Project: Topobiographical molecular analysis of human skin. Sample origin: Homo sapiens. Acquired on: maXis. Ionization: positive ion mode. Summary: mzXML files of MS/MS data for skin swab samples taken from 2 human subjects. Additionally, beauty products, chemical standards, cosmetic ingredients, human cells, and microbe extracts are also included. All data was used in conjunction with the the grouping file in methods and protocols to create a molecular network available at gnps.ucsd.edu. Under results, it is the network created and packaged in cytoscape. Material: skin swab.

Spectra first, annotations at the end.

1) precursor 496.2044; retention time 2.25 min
strong (>30%): 185.080 [C9H13O4+] 153.053 [C8H9O3+]
medium (5-30%): 480.110 347.127 317.124 299.111 [C14H19O7+] 283.102 [C10H19O9+] 282.101 281.103 267.162 227.090 [C11H15O5+] 219.063 [C12H11O4+] 216.045 215.021 209.079 [C11H13O4+] 197.079 [C10H13O4+] 194.055 186.084 182.059 [C12H8NO+] 179.028 166.062 154.060 133.047 [C5H9O4+] 132.026 132.007 125.062 110.037 109.888
2) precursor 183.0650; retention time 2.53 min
strong (>30%): 155.070 [C8H11O3+] 140.046 123.043 [C7H7O2+]
medium (5-30%): 183.065 [C9H11O4+ (precursor)] 181.049 165.089 164.077 162.094 159.969 157.101 156.075 153.056 151.026 145.102 143.031 [C6H7O4+] 141.955 141.054 [C7H9O3+] 139.975 137.057 [C8H9O2+] 125.049 125.021 [C6H5O3+] 121.970 121.100 111.086 97.969 96.994 95.974 95.048 [C6H7O+]
3) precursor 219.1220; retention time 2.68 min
strong (>30%): 201.111 [C10H17O4+] 189.091 129.053 [C6H9O3+] 111.043 [C6H7O2+] 101.057 [C5H9O2+]
medium (5-30%): 203.123 202.094 192.072 187.066 184.996 183.099 [C10H15O3+] 176.981 175.071 174.070 165.090 [C10H13O2+] 157.069 151.037 147.062 147.041 146.030 131.053 130.055 128.060 120.997 116.064 115.054 [C9H7+] 112.053 102.060
4) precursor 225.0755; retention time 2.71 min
strong (>30%): 208.066 207.063 [C11H11O4+] 175.036
medium (5-30%): 218.995 209.155 192.041 180.078 176.042 173.129 166.064 163.118 161.020 151.112 149.058 [C9H9O2+] 149.022 [C8H5O3+] 147.043 [C9H7O2+] 131.085 129.027 127.110 125.097 [C8H13O+] 119.049 [C8H7O+] 118.039 113.064 108.091 107.014 106.037 99.041 91.049
5) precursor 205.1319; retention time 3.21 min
strong (>30%): 205.130 [C10H18N2NaO+ (precursor)] 178.119 [C9H17NNaO+]
medium (5-30%): 203.104 196.129 179.122
weak (<5%): 203.129 186.128 180.118 178.994 159.083 124.968 123.113 119.085 [C9H11+] 105.032 103.048

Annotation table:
1 (496.2044): Ion formula C20H34NO13+; adduct and structure open. Estimated probability 0.92.
2 (183.0650): Ion formula C9H11O4+; adduct and structure open. Estimated probability 1.00.
Ranked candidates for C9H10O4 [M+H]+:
  25% Syringaldehyde, COc1cc(C=O)cc(OC)c1O
  3% methyl 6,7-dioxabicyclo[3.2.2]nona-2,8-diene-1-carboxylate, COC(=O)C12C=CCC(C=C1)OO2
  72% none of these
3 (219.1220): Ion C10H19O5+, likely [M+H]+ of C10H18O5; structure open.
Ranked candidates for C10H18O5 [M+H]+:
  19% 6-(2-hydroxybutoxy)-6-oxohexanoic acid, CCC(O)COC(=O)CCCCC(=O)O
  13% 6-(3-hydroxybutoxy)-6-oxohexanoic acid, CC(O)CCOC(=O)CCCCC(=O)O
  6% AA-BD linear, O=C(O)CCCCC(=O)OCCCCO
  4% 6-(3-hydroxybutan-2-yloxy)-6-oxohexanoic acid, CC(O)C(C)OC(=O)CCCCC(=O)O
  58% none of these
4 (225.0755): Ion formula C11H13O5+; adduct and structure open. Estimated probability 0.99.
Ranked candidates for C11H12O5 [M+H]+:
  25% Sinapic acid, COc1cc(C=CC(=O)O)cc(OC)c1O
  4% 3-(3-hydroxy-4,5-dimethoxyphenyl)prop-2-enoic acid, COc1cc(C=CC(=O)O)cc(O)c1OC
  4% 3-(3-hydroxy-2,4-dimethoxyphenyl)prop-2-enoic acid, COc1ccc(C=CC(=O)O)c(OC)c1O
  67% none of these
5 (205.1319): Ion formula C10H18N2NaO+; adduct and structure open. Estimated probability 0.94.
